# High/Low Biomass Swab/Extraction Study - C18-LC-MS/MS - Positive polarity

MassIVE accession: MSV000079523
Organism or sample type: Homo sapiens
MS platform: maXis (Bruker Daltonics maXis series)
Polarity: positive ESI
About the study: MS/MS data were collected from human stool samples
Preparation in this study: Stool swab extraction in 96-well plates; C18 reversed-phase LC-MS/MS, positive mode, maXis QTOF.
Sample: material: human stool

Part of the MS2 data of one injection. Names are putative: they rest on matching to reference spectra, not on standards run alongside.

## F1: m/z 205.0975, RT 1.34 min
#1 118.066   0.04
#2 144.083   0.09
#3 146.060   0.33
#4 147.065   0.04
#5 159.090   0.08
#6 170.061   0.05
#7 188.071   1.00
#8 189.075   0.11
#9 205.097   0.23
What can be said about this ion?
Tentative: Tryptophan (C11H12N2O2, [M+H]+), NC(Cc1c[nH]c2ccccc12)C(=O)O, or a close isomer. Could also be O=C(O)CNCc1c[nH]c2ccccc12.
Peaks:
  m/z 118.066 C8H8N+ loss of C3H5NO2
  m/z 146.060 C9H8NO+ loss of C2H5NO
  m/z 170.061 C11H8NO+ loss of H2O + NH3
  m/z 188.071 C11H10NO2+ loss of NH3
  m/z 205.097 C11H13N2O2+ (precursor)

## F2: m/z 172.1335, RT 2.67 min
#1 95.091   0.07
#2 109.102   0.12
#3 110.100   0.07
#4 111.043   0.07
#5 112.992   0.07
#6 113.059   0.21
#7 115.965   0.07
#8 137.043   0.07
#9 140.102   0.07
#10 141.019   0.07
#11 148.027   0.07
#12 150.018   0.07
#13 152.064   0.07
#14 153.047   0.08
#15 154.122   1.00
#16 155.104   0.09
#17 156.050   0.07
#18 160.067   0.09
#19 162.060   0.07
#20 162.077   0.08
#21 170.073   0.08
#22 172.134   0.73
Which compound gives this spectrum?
Ion C9H18NO2+, likely [M+H]+ of C9H17NO2; structure open.
Candidates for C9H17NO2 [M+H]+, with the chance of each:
  gabapentin, NCC1(CC(=O)O)CCCCC1 (0.32)
  other (0.68)
Peaks:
  m/z 109.102 C8H13+ loss of CH5NO2
  m/z 113.059 C6H9O2+ loss of C3H9N
  m/z 154.122 C9H16NO+ loss of H2O
  m/z 172.134 C9H18NO2+ (precursor)

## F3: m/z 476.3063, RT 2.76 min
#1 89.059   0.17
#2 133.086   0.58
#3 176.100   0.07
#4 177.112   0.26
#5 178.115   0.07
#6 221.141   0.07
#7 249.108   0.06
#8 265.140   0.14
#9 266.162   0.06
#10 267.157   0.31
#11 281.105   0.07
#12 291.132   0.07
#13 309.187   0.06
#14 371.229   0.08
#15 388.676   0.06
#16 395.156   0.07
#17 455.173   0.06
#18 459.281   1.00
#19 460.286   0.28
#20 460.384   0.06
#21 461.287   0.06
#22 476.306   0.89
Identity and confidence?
Best structure, with high confidence: decaethylene glycol, OCCOCCOCCOCCOCCOCCOCCOCCOCCOCCO (C20H42O11, [M+NH4]+).
Candidates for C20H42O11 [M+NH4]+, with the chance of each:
  decaethylene glycol, OCCOCCOCCOCCOCCOCCOCCOCCOCCOCCO (1.00)
  other (0.00)
Peaks:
  m/z 89.059 C4H9O2+ (piece *CCOCCO)
  m/z 133.086 C6H13O3+ (piece *CCOCCOCCO)
  m/z 177.112 C8H17O4+ (piece *CCOCCOCCOCCO)
  m/z 371.229 C16H35O9+ (piece *OCCOCCOCCOCCOCCOCCOCCOCCO)
  m/z 459.281 C20H43O11+ loss of NH3
  m/z 476.306 C20H46NO11+ (precursor)

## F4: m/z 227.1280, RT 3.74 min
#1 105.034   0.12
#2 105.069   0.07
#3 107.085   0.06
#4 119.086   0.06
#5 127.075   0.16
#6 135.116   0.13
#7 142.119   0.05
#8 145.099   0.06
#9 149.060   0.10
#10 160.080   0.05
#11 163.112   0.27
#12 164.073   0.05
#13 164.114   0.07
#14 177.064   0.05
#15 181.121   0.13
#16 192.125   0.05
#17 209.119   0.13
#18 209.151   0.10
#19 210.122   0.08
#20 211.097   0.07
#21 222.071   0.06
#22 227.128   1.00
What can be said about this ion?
The ion is C12H19O4+.
Peaks:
  m/z 105.034 C7H5O+
  m/z 105.069 C8H9+
  m/z 107.085 C8H11+
  m/z 119.086 C9H11+
  m/z 127.075 C7H11O2+
  m/z 135.116 C10H15+ loss of C2H4O4
  m/z 149.060 C9H9O2+ loss of C3H10O2
  m/z 163.112 C11H15O+ loss of CH2O2 + H2O
  m/z 181.121 C11H17O2+ loss of CH2O2
  m/z 209.119 C12H17O3+ loss of H2O
  m/z 211.097 C11H15O4+ loss of CH4
  m/z 227.128 C12H19O4+ (precursor)

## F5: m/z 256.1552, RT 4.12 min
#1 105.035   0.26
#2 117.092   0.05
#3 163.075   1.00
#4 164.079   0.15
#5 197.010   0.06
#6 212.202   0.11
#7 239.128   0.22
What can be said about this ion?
Ion C13H22NO4+, likely [M+NH4]+ of C13H18O4; structure open.
Candidates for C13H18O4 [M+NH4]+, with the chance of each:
  1-(2-hydroxypropoxy)propan-2-yl benzoate, CC(O)COCC(C)OC(=O)c1ccccc1 (0.28)
  1-(1-hydroxypropan-2-yloxy)propan-2-yl benzoate, CC(CO)OCC(C)OC(=O)c1ccccc1 (0.09)
  2-(2-hydroxypropoxy)propyl benzoate, CC(O)COC(C)COC(=O)c1ccccc1 (0.07)
  2-(1-hydroxypropan-2-yloxy)propyl benzoate, CC(CO)OC(C)COC(=O)c1ccccc1 (0.03)
  other (0.53)
Peaks:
  m/z 105.035 C7H5O+
  m/z 117.092 C6H13O2+
  m/z 163.075 C10H11O2+ loss of C3H11NO2
  m/z 239.128 C13H19O4+ loss of NH3

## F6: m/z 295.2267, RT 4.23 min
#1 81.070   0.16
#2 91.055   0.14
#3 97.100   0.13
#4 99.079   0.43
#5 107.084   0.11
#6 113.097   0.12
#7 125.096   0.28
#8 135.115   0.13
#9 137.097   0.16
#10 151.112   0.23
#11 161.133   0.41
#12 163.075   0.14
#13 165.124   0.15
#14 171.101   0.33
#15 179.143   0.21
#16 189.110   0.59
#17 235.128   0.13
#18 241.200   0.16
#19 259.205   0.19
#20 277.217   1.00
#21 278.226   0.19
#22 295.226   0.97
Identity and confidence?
The ion is C18H31O3+.
Peaks:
  m/z 81.070 C6H9+
  m/z 91.055 C7H7+
  m/z 97.100 C7H13+
  m/z 99.079 C6H11O+
  m/z 113.097 C7H13O+
  m/z 125.096 C8H13O+
  m/z 137.097 C9H13O+
  m/z 151.112 C10H15O+
  m/z 161.133 C12H17+
  m/z 171.101 C9H15O3+
  m/z 179.143 C12H19O+
  m/z 259.205 C18H27O+ loss of 2 H2O
  m/z 277.217 C18H29O2+ loss of H2O
  m/z 295.226 C18H31O3+ (precursor)

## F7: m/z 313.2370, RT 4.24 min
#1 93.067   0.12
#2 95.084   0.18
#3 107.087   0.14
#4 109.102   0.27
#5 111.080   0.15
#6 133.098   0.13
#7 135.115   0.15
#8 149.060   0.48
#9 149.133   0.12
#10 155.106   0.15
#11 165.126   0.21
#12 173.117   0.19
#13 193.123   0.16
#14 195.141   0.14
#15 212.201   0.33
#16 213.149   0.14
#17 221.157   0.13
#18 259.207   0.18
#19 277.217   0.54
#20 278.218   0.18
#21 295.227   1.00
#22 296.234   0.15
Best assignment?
The ion is C18H33O4+.
Peaks:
  m/z 95.084 C7H11+
  m/z 107.087 C8H11+
  m/z 109.102 C8H13+
  m/z 111.080 C7H11O+
  m/z 149.060 C9H9O2+
  m/z 149.133 C11H17+
  m/z 155.106 C9H15O2+
  m/z 165.126 C11H17O+
  m/z 173.117 C9H17O3+
  m/z 213.149 C12H21O3+
  m/z 259.207 C18H27O+ loss of 3 H2O
  m/z 277.217 C18H29O2+ loss of 2 H2O
  m/z 295.227 C18H31O3+ loss of H2O

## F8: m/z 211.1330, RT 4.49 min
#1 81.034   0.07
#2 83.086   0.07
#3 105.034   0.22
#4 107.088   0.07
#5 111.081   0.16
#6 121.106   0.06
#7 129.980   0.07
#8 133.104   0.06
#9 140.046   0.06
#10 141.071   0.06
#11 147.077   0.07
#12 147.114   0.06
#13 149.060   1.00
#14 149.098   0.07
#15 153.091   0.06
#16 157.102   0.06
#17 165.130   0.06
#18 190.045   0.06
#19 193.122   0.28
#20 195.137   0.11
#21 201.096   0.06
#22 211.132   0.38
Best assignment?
The ion is C12H19O3+.
Peaks:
  m/z 81.034 C5H5O+
  m/z 83.086 C6H11+
  m/z 105.034 C7H5O+
  m/z 111.081 C7H11O+
  m/z 141.071 C11H9+ loss of CH10O3
  m/z 149.060 C9H9O2+ loss of C3H10O
  m/z 153.091 C9H13O2+ loss of C3H6O
  m/z 157.102 C12H13+ loss of 3 H2O
  m/z 193.122 C12H17O2+ loss of H2O
  m/z 211.132 C12H19O3+ (precursor)

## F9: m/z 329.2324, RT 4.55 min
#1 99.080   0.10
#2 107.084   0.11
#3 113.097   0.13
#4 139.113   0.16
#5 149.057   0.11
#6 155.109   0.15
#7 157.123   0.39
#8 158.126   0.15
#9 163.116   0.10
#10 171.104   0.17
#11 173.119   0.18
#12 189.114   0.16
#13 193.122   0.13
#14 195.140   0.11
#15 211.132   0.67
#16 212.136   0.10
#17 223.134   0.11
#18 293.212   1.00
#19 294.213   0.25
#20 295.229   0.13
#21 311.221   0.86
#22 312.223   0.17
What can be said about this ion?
Ion C18H33O5+, likely [M+H]+ of C18H32O5; structure open.
Peaks:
  m/z 99.080 C6H11O+
  m/z 107.084 C8H11+
  m/z 113.097 C7H13O+
  m/z 139.113 C9H15O+
  m/z 157.123 C9H17O2+
  m/z 173.119 C9H17O3+
  m/z 189.114 C9H17O4+
  m/z 195.140 C12H19O2+
  m/z 211.132 C12H19O3+
  m/z 293.212 C18H29O3+ loss of 2 H2O
  m/z 311.221 C18H31O4+ loss of H2O

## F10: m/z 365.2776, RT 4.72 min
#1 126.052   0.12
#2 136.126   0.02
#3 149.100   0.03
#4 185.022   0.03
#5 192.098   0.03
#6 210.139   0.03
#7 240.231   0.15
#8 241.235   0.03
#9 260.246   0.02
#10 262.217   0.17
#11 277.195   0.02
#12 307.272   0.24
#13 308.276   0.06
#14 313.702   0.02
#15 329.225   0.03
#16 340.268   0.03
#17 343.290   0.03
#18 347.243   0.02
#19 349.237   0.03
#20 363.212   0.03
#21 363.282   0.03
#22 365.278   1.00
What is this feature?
Lauramidopropyl betaine, CCCCCCCCCCCC(=O)NCCC[N+](C)(C)CC(=O)[O-] or a close isomer (C19H38N2O3, [M+Na]+).
Candidates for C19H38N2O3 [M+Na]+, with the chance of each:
  Lauramidopropyl betaine, CCCCCCCCCCCC(=O)NCCC[N+](C)(C)CC(=O)[O-] (1.00)
  other (0.00)
Peaks:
  m/z 126.052 C4H9NNaO2+
  m/z 192.098 C9H15NNaO2+
  m/z 240.231 C15H30NO+
  m/z 365.278 C19H38N2NaO3+ (precursor)

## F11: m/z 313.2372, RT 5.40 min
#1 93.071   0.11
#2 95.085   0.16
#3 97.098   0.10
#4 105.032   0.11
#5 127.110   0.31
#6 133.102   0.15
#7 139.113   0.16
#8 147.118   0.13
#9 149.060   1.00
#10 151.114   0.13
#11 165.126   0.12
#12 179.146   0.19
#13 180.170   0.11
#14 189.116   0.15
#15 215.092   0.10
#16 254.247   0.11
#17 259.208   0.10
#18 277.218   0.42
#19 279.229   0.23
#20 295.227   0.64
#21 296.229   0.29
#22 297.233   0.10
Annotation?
The ion is C18H33O4+.
Peaks:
  m/z 93.071 C7H9+
  m/z 95.085 C7H11+
  m/z 105.032 C7H5O+
  m/z 133.102 C10H13+
  m/z 139.113 C9H15O+
  m/z 147.118 C11H15+
  m/z 149.060 C9H9O2+
  m/z 259.208 C18H27O+ loss of 3 H2O
  m/z 277.218 C18H29O2+ loss of 2 H2O
  m/z 295.227 C18H31O3+ loss of H2O

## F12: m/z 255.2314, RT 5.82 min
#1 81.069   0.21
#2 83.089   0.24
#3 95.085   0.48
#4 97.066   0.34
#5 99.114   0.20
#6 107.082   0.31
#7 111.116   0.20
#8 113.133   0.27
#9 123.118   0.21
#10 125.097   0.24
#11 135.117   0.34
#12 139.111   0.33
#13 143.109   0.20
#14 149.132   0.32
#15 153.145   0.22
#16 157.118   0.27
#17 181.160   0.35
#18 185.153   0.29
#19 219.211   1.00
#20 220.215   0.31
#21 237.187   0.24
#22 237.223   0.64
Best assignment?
The ion is C16H31O2+.
Peaks:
  m/z 81.069 C6H9+
  m/z 95.085 C7H11+
  m/z 97.066 C6H9O+
  m/z 111.116 C8H15+
  m/z 113.133 C8H17+
  m/z 123.118 C9H15+
  m/z 125.097 C8H13O+
  m/z 135.117 C10H15+
  m/z 139.111 C9H15O+
  m/z 181.160 C12H21O+ loss of C4H10O
  m/z 185.153 C11H21O2+ loss of C5H10
  m/z 219.211 C16H27+ loss of 2 H2O
  m/z 237.223 C16H29O+ loss of H2O

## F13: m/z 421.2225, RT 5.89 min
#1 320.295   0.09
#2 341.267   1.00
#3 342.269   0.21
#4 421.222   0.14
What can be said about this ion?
Ion C18H38NaO7S+, likely [M+Na]+ of C18H38O7S; structure open. Likely class: Organic sulfuric acids and derivatives.
Candidates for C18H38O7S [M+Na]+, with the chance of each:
  2-[2-(2-dodecoxyethoxy)ethoxy]ethyl hydrogen sulfate, CCCCCCCCCCCCOCCOCCOCCOS(=O)(=O)O (0.46)
  other (0.54)
Peaks:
  m/z 341.267 C18H38NaO4+ loss of SO3
  m/z 421.222 C18H38NaO7S+ (precursor)

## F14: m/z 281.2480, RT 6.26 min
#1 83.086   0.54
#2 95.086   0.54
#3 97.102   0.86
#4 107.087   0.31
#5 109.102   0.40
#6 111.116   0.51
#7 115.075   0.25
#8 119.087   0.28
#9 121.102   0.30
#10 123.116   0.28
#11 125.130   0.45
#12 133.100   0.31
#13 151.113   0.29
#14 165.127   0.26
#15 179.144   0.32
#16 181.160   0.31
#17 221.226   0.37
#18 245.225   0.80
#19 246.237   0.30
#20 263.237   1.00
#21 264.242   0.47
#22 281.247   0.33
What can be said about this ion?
The ion is C18H33O2+.
Peaks:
  m/z 83.086 C6H11+
  m/z 95.086 C7H11+
  m/z 97.102 C7H13+
  m/z 107.087 C8H11+
  m/z 109.102 C8H13+
  m/z 111.116 C8H15+
  m/z 115.075 C6H11O2+
  m/z 121.102 C9H13+
  m/z 123.116 C9H15+
  m/z 151.113 C10H15O+
  m/z 165.127 C11H17O+
  m/z 179.144 C12H19O+
  m/z 181.160 C12H21O+
  m/z 221.226 C16H29+ loss of C2H4O2
  m/z 245.225 C18H29+ loss of 2 H2O
  m/z 263.237 C18H31O+ loss of H2O
  m/z 281.247 C18H33O2+ (precursor)

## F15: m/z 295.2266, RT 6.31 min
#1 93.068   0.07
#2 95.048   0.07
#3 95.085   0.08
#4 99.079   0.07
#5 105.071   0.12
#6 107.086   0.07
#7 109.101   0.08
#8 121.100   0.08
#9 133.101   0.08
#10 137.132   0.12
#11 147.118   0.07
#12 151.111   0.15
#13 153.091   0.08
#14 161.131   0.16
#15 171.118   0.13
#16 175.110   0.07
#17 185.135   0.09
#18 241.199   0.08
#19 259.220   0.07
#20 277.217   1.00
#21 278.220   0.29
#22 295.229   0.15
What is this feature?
The ion is C18H31O3+.
Peaks:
  m/z 95.048 C6H7O+
  m/z 95.085 C7H11+
  m/z 99.079 C6H11O+
  m/z 105.071 C8H9+
  m/z 107.086 C8H11+
  m/z 109.101 C8H13+
  m/z 121.100 C9H13+
  m/z 133.101 C10H13+
  m/z 137.132 C10H17+
  m/z 147.118 C11H15+
  m/z 151.111 C10H15O+
  m/z 153.091 C9H13O2+
  m/z 161.131 C12H17+
  m/z 277.217 C18H29O2+ loss of H2O
  m/z 295.229 C18H31O3+ (precursor)

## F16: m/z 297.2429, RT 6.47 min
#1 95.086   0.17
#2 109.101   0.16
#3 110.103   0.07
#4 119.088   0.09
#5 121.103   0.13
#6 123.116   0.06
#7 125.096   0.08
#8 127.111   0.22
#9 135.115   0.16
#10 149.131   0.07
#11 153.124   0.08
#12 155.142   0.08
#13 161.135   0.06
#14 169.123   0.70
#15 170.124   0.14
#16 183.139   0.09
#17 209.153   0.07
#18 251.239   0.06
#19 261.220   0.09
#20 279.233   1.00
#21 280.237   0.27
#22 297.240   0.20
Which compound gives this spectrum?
The ion is C18H33O3+.
Peaks:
  m/z 95.086 C7H11+
  m/z 109.101 C8H13+
  m/z 123.116 C9H15+
  m/z 125.096 C8H13O+
  m/z 127.111 C8H15O+
  m/z 155.142 C10H19O+
  m/z 169.123 C10H17O2+
  m/z 183.139 C11H19O2+
  m/z 209.153 C13H21O2+ loss of C5H12O
  m/z 251.239 C17H31O+ loss of CH2O2
  m/z 261.220 C18H29O+ loss of 2 H2O
  m/z 279.233 C18H31O2+ loss of H2O
  m/z 297.240 C18H33O3+ (precursor)

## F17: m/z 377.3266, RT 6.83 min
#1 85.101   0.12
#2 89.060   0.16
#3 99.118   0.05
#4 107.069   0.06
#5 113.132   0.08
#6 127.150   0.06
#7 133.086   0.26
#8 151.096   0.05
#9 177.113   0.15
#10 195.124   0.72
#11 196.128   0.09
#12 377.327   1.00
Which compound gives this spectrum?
Ion C21H45O5+, likely [M+H]+ of C21H44O5; structure open. Likely class: Organooxygen compounds.
Candidates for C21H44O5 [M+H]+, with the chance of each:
  2-[2-[2-(2-tridecoxyethoxy)ethoxy]ethoxy]ethanol, CCCCCCCCCCCCCOCCOCCOCCOCCO (0.43)
  2-[2-[2-[2-(11-methyldodecoxy)ethoxy]ethoxy]ethoxy]ethanol, CC(C)CCCCCCCCCCOCCOCCOCCOCCO (0.05)
  other (0.52)
Peaks:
  m/z 85.101 C6H13+
  m/z 99.118 C7H15+
  m/z 107.069 C4H11O3+
  m/z 113.132 C8H17+
  m/z 151.096 C6H15O4+
  m/z 195.124 C8H19O5+
  m/z 377.327 C21H45O5+ (precursor)

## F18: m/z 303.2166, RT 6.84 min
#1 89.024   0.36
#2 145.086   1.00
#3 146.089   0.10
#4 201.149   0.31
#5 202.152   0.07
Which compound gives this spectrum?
Ion C16H31O5+, likely [M+H]+ of C16H30O5; structure open.
Candidates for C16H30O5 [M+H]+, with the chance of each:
  dibutyl 2-butoxybutanedioate, CCCCOC(=O)CC(OCCCC)C(=O)OCCCC (0.50)
  bis(2-methylpropyl) 2-(2-methylpropoxy)butanedioate, CC(C)COC(=O)CC(OCC(C)C)C(=O)OCC(C)C (0.15)
  other (0.35)
Peaks:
  m/z 89.024 C3H5O3+
  m/z 145.086 C7H13O3+
  m/z 201.149 C11H21O3+

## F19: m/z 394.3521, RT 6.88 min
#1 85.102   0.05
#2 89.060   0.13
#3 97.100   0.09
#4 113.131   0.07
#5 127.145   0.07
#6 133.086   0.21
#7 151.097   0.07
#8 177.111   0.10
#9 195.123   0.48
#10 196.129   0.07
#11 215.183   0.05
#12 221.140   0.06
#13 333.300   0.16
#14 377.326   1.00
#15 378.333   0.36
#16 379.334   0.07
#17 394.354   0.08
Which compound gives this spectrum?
Ion C21H48NO5+, likely [M+NH4]+ of C21H44O5; structure open.
Candidates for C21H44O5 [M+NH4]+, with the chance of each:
  2-[2-[2-(2-tridecoxyethoxy)ethoxy]ethoxy]ethanol, CCCCCCCCCCCCCOCCOCCOCCOCCO (0.24)
  2-[2-[2-[2-(11-methyldodecoxy)ethoxy]ethoxy]ethoxy]ethanol, CC(C)CCCCCCCCCCOCCOCCOCCOCCO (0.10)
  CCCCCCCCCC(C)CCOCCOCCOCCOCCO (in silico) (0.03)
  other (0.63)
Peaks:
  m/z 85.102 C6H13+
  m/z 97.100 C7H13+
  m/z 113.131 C8H17+
  m/z 151.097 C6H15O4+
  m/z 195.123 C8H19O5+
  m/z 333.300 C19H41O4+ loss of C2H7NO
  m/z 377.326 C21H45O5+ loss of NH3
  m/z 394.354 C21H48NO5+ (precursor)

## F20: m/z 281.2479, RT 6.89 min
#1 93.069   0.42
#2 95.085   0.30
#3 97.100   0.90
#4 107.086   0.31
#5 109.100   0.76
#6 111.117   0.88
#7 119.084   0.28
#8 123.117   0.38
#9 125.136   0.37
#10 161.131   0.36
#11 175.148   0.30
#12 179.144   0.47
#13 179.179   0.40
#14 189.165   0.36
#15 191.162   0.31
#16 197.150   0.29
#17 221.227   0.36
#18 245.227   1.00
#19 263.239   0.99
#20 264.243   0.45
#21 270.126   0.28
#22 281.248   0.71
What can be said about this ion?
The ion is C18H33O2+.
Peaks:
  m/z 93.069 C7H9+
  m/z 95.085 C7H11+
  m/z 97.100 C7H13+
  m/z 107.086 C8H11+
  m/z 109.100 C8H13+
  m/z 111.117 C8H15+
  m/z 123.117 C9H15+
  m/z 179.144 C12H19O+
  m/z 179.179 C13H23+
  m/z 221.227 C16H29+ loss of C2H4O2
  m/z 245.227 C18H29+ loss of 2 H2O
  m/z 263.239 C18H31O+ loss of H2O
  m/z 281.248 C18H33O2+ (precursor)

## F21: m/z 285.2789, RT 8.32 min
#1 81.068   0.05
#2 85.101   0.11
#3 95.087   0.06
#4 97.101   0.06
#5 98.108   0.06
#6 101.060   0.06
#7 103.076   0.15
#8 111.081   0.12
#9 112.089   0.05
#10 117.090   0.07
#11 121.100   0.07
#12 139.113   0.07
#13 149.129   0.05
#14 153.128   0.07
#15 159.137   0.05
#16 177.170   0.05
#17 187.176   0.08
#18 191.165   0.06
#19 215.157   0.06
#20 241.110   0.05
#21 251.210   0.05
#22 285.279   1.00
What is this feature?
The ion is C18H37O2+.
Peaks:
  m/z 81.068 C6H9+
  m/z 85.101 C6H13+
  m/z 95.087 C7H11+
  m/z 97.101 C7H13+
  m/z 101.060 C5H9O2+
  m/z 103.076 C5H11O2+
  m/z 111.081 C7H11O+
  m/z 117.090 C6H13O2+
  m/z 139.113 C9H15O+
  m/z 153.128 C10H17O+
  m/z 159.137 C9H19O2+
  m/z 285.279 C18H37O2+ (precursor)
